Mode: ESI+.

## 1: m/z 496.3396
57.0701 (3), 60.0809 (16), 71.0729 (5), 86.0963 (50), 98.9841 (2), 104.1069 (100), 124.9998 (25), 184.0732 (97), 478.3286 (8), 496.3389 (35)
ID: Level 3: LPC 16:0 | C24H50NO7P | [M+H]+. RT 7.6 min.
Peak assignments: 60.0809: C3H10N+; 86.0963: C5H12N+; 104.1069: C5H14NO+; 124.9998: C2H6O4P+; 184.0732: C5H15NO4P+; 478.3286: C24H49NO6P+; 496.3389: precursor

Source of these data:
Sample origin: Mus musculus
Mass spectrometer: Q Exactive
Study: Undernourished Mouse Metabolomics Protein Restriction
